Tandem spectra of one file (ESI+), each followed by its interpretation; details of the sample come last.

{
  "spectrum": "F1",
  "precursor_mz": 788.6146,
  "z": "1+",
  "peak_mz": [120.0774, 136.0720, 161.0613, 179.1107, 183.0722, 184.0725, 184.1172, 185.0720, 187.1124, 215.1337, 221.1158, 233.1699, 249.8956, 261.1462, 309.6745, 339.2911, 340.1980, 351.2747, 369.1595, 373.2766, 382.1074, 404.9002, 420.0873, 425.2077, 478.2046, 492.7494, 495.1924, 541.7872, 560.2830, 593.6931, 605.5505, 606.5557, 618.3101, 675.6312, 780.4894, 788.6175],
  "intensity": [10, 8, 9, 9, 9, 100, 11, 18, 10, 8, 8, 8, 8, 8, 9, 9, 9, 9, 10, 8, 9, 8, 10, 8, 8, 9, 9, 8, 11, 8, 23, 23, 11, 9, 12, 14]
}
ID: Fragments are those of a phosphatidylcholine. Mass fits PC 36:1, C44H86NO8P, as [M+H]+. Sum composition; the individual chains are not resolved. Elutes at 4.9 min.
Peaks: 788.6175: C44H87NO8P+ (precursor) | 606.5557: C35H77NO4P+ | 605.5505: C39H73O4+ | 425.2077: C22H34O6P+ | 221.1158: C13H17O3+ | 187.1124: C13H15O+

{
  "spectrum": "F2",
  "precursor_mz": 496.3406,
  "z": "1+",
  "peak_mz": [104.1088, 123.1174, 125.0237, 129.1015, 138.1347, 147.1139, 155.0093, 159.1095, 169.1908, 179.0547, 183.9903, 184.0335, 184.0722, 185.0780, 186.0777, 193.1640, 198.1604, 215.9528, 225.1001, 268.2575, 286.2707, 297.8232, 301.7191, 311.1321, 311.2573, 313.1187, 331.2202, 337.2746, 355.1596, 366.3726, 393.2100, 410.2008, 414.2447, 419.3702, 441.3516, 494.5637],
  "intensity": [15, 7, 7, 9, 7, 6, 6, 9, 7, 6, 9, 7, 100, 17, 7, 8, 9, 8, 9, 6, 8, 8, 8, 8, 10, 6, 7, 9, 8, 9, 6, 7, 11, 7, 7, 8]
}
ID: Composition C24H51NO7P+; not identified further. Class: Glycerophospholipids. Elutes at 5.7 min.
Peaks: 337.2746: C21H37O3+ | 311.2573: C19H35O3+ | 155.0093: C3H8O5P+ | 125.0237: C6H5O3+ | 123.1174: C9H15+

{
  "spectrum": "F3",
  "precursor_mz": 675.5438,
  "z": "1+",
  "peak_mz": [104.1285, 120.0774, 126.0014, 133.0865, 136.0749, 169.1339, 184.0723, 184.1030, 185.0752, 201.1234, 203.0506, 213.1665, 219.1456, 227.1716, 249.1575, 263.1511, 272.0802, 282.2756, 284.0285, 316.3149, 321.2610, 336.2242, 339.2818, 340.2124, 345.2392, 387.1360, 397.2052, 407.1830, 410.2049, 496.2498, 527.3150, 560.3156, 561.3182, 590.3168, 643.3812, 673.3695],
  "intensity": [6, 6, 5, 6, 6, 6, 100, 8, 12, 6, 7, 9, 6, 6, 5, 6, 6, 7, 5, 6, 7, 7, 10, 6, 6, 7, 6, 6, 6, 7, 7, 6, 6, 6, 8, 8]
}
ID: [M+H]+ of SM 32:1;O2, C37H75N2O6P (rule-based lipid annotation). Elutes at 6.1 min.
Peaks: 263.1511: C11H24N2O3P+ | 201.1234: C9H17N2O3+ | 169.1339: C9H17N2O+ | 136.0749: C8H10NO+

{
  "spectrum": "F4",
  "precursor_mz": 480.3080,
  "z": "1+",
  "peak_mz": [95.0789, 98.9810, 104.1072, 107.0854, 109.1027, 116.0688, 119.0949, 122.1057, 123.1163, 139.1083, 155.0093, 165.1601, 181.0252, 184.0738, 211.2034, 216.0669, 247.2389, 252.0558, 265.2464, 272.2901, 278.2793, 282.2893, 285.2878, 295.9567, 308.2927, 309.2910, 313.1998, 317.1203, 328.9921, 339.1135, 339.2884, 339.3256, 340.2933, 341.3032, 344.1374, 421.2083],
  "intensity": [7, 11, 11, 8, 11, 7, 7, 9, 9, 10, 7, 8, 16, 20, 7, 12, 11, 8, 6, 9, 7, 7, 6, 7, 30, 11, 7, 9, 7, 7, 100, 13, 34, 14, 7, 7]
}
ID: Composition C23H47NO7P+; not identified further. Class: Glycerophospholipids. Elutes at 6.2 min.
Peaks: 341.3032: C21H41O3+ | 339.3256: C22H43O2+ | 339.2884: C21H39O3+ | 308.2927: C20H38NO+ | 181.0252: C5H10O5P+ | 155.0093: C3H8O5P+ | 123.1163: C9H15+ | 107.0854: C8H11+ | 104.1072: C5H14NO+

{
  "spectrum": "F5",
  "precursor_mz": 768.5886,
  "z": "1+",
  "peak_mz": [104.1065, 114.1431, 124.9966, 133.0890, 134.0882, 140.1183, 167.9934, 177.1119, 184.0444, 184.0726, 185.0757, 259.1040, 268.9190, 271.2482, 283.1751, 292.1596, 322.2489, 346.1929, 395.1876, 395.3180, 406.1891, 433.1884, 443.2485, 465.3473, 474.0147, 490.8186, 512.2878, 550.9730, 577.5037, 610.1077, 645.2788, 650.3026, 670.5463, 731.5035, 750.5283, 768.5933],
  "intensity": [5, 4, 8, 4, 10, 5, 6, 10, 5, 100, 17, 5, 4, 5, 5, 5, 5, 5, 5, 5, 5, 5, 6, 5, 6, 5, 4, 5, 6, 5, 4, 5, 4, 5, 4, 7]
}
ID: Lipid: PC O-36:4 (C44H82NO7P, [M+H]+). Elutes at 6.5 min.
Peaks: 768.5933: C44H83NO7P+ (precursor) | 465.3473: C28H50O3P+ | 322.2489: C16H37NO3P+ | 104.1065: C5H14NO+

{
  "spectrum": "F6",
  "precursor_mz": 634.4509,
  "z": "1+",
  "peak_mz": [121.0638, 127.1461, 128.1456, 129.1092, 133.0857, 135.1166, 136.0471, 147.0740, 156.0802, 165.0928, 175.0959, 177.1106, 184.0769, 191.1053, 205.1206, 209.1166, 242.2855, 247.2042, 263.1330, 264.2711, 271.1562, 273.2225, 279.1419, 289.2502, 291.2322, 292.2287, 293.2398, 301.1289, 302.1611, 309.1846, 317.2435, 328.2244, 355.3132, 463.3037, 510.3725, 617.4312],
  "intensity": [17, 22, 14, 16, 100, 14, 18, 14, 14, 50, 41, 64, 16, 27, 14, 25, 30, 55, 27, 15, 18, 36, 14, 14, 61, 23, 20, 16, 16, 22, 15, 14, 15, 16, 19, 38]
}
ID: Composition C33H64NO10+; not identified further. Elutes at 6.7 min.
Peaks: 309.1846: C21H25O2+ | 302.1611: C14H24NO6+ | 301.1289: C14H21O7+ | 292.2287: C18H30NO2+ | 291.2322: C19H31O2+ | 279.1419: C12H23O7+ | 273.2225: C19H29O+ | 271.1562: C17H21NO2+• | 247.2042: C17H27O+ | 242.2855: C16H36N+ | 209.1166: C12H17O3+ | 191.1053: C12H15O2+ | 175.0959: C8H15O4+ | 156.0802: C11H10N+ | 135.1166: C10H15+ | 133.0857: C6H13O3+ | 121.0638: C8H9O+

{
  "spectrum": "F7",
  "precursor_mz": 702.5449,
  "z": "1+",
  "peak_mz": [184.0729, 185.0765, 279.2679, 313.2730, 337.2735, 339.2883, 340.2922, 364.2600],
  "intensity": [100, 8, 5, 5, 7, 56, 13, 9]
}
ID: Composition C39H77NO7P+; not identified further. Class: Glycerophospholipids. Elutes at 7.6 min.
Peaks: 364.2600: C18H39NO4P+ | 339.2883: C21H39O3+ | 337.2735: C21H37O3+ | 313.2730: C19H37O3+ | 279.2679: C19H35O+

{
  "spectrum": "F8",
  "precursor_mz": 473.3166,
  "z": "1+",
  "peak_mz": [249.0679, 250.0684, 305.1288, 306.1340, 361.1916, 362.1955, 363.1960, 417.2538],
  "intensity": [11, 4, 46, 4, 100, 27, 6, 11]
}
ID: Likely formula C29H45O3P ([M+H]+, ion C29H46O3P+). Class: Benzene and substituted derivatives. Elutes at 9.0 min.
Structure candidates for C29H45O3P [M+H]+, most likely first: CC(C)(C)c1ccc(OP(C)(=O)Oc2ccc(C(C)(C)C)cc2C(C)(C)C)c(C(C)(C)C)c1 25% | bis(2,4-ditert-butylphenyl) methyl phosphite, COP(Oc1ccc(C(C)(C)C)cc1C(C)(C)C)Oc1ccc(C(C)(C)C)cc1C(C)(C)C 14% | Cc1cc(C(C)(C)C)c(OP(O)Oc2ccc(C(C)(C)C)cc2C(C)(C)C)c(C(C)(C)C)c1 11% | not listed 50%
Peaks: 417.2538: C25H38O3P+ (C4H8 lost) | 361.1916: C21H30O3P+ | 305.1288: C17H22O3P+

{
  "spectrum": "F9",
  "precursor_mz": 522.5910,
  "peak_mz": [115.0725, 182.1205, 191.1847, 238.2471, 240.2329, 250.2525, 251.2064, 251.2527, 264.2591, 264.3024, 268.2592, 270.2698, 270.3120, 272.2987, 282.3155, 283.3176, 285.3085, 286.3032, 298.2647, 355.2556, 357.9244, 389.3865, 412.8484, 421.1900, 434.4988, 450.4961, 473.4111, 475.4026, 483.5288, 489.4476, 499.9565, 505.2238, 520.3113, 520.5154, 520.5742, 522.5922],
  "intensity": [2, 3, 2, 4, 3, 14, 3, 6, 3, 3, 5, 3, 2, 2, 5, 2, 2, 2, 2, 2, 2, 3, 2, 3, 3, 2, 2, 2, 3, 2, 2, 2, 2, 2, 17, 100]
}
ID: No annotation. Elutes at 10.6 min.

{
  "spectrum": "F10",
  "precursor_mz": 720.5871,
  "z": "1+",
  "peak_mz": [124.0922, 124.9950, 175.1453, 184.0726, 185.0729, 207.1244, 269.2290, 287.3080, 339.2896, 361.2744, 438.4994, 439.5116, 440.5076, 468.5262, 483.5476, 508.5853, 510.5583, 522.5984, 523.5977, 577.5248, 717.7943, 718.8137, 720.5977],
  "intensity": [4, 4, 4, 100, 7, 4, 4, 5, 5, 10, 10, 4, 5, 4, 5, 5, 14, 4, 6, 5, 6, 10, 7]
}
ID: ether phosphatidylcholine; PC O-32:0; C40H82NO7P; [M+H]+. Elutes at 10.8 min.
Peaks: 720.5977: C40H83NO7P+ (precursor) | 522.5984: C36H76N+ | 510.5583: C34H72NO+ | 361.2744: C23H37O3+ | 339.2896: C21H39O3+

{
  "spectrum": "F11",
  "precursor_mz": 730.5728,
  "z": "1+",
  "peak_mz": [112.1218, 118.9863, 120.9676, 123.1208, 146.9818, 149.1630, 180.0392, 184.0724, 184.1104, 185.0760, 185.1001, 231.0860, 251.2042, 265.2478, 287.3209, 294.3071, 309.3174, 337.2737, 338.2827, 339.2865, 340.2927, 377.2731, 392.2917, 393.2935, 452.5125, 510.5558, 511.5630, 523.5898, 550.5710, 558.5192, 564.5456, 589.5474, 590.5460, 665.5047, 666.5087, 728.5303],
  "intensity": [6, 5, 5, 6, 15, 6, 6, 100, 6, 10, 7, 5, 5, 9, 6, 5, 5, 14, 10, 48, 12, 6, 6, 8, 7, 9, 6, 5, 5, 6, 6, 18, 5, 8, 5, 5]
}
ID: Composition C41H81NO7P+; not identified further. Class: Glycerophospholipids. Elutes at 11.2 min.
Peaks: 337.2737: C21H37O3+ | 184.1104: C6H19NO3P+ | 120.9676: C2H2O4P+

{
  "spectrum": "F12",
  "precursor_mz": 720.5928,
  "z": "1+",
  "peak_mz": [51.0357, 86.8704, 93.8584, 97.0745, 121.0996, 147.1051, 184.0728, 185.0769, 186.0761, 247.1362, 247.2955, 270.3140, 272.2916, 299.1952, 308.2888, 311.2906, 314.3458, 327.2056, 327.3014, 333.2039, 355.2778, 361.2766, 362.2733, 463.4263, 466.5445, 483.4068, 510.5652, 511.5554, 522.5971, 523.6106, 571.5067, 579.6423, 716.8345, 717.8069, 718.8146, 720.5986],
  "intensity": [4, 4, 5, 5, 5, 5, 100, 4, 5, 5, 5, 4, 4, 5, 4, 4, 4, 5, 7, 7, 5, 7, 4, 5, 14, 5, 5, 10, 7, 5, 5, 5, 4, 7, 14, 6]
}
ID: Level 3: PC O-32:0 | C40H82NO7P | [M+H]+. Elutes at 11.5 min.
Peaks: 571.5067: C38H67O3+ | 522.5971: C36H76N+ | 463.4263: C27H60O3P+ | 333.2039: C20H29O4+ | 270.3140: C18H40N+

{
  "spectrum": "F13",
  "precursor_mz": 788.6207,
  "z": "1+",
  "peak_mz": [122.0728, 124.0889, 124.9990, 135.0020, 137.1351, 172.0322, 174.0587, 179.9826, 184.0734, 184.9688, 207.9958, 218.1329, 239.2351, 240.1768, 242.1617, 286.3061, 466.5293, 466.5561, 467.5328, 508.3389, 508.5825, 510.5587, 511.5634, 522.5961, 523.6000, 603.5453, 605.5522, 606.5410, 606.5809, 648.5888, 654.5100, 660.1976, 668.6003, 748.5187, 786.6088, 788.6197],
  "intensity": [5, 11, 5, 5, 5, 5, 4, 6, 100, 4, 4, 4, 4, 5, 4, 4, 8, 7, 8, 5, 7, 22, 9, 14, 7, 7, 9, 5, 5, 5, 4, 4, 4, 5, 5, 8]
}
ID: [M+H]+ of PC 36:1, C44H86NO8P (rule-based lipid annotation). Elutes at 11.5 min.
Peaks: 788.6197: C44H87NO8P+ (precursor) | 654.5100: C34H73NO8P+ | 648.5888: C41H78NO4+ | 606.5809: C39H76NO3+ | 606.5410: C38H72NO4+ | 522.5961: C36H76N+ | 510.5587: C34H72NO+ | 508.5825: C35H74N+ | 508.3389: C25H51NO7P+ | 239.2351: C16H31O+ | 124.9990: C2H6O4P+

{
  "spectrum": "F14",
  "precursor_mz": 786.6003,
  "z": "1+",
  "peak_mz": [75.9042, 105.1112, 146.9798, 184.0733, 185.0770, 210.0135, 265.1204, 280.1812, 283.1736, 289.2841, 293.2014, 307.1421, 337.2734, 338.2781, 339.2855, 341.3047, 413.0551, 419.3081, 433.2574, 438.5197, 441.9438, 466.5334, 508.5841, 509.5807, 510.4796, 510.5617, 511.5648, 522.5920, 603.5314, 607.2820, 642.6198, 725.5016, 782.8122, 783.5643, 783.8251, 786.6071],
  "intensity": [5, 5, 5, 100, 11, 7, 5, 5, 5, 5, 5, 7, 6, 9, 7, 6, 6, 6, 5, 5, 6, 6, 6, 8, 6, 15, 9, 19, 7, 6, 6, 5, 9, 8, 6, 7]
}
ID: Composition C44H85NO8P+; not identified further. Class: Glycerophospholipids. Elutes at 11.6 min.
Peaks: 786.6071: C44H85NO8P+ (precursor) | 642.6198: C43H80NO2+ | 603.5314: C39H71O4+ | 510.5617: C34H72NO+ | 508.5841: C35H74N+ | 466.5334: C32H68N+ | 341.3047: C21H41O3+ | 337.2734: C21H37O3+

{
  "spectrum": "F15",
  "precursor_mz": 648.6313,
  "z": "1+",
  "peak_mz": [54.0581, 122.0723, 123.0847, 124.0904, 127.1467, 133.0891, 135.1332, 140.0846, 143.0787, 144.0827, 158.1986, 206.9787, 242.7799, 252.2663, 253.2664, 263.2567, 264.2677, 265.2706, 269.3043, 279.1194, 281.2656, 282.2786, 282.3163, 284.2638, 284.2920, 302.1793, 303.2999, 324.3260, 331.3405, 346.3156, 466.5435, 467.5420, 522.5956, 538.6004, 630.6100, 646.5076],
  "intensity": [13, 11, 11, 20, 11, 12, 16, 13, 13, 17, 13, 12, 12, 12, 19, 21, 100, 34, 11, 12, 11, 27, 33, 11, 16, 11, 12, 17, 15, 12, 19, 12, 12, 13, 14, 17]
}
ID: Head-group and chain ions give ceramide: Cer 18:1;O2/24:1, C42H81NO3, [M+H]+. Elutes at 12.1 min.
Peaks: 522.5956: C36H76N+ | 324.3260: C21H42NO+ | 282.3163: C19H40N+ | 282.2786: C18H36NO+ | 264.2677: C18H34N+ | 133.0891: C9H11N+• | 122.0723: C8H10O+•

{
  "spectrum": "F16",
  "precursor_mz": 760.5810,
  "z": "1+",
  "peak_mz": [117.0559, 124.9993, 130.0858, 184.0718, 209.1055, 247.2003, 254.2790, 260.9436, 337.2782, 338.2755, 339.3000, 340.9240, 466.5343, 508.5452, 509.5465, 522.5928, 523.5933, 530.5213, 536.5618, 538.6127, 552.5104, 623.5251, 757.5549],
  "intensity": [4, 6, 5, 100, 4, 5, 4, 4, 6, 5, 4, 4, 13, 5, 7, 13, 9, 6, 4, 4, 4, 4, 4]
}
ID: Level 3: PC 34:1 | C42H82NO8P | [M+H]+. Elutes at 12.2 min.
Peaks: 508.5452: C34H70NO+ | 466.5343: C32H68N+ | 130.0858: C6H12NO2+ | 124.9993: C2H6O4P+

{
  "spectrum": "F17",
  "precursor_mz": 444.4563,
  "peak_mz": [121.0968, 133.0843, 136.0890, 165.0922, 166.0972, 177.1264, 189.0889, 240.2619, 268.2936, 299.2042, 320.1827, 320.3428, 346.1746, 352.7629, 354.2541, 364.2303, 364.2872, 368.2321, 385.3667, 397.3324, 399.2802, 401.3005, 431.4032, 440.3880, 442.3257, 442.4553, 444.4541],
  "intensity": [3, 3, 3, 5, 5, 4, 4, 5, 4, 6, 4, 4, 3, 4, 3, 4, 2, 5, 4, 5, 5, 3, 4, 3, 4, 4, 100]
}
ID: Unassigned. Elutes at 12.5 min.

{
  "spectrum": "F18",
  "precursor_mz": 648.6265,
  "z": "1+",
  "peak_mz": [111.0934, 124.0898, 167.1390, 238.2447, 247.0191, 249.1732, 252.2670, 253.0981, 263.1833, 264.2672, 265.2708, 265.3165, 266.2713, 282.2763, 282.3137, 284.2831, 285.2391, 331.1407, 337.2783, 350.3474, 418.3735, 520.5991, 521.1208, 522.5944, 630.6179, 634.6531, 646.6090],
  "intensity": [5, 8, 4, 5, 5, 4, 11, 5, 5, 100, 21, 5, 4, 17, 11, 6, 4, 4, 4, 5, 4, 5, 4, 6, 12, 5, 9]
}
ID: Lipid: Cer 18:1;O2/24:1 (C42H81NO3, [M+H]+). Elutes at 12.8 min.
Peaks: 630.6179: C42H80NO2+ (H2O lost) | 522.5944: C36H76N+ | 282.3137: C19H40N+ | 264.2672: C18H34N+ | 252.2670: C17H34N+

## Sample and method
Species named by the depositors: Pseudomonas aeruginosa group
Mass spectrometer: maXis
Material: sputum (uncultured)
Health: cystic fibrosis
Project: WinCF pH Experiments
Repository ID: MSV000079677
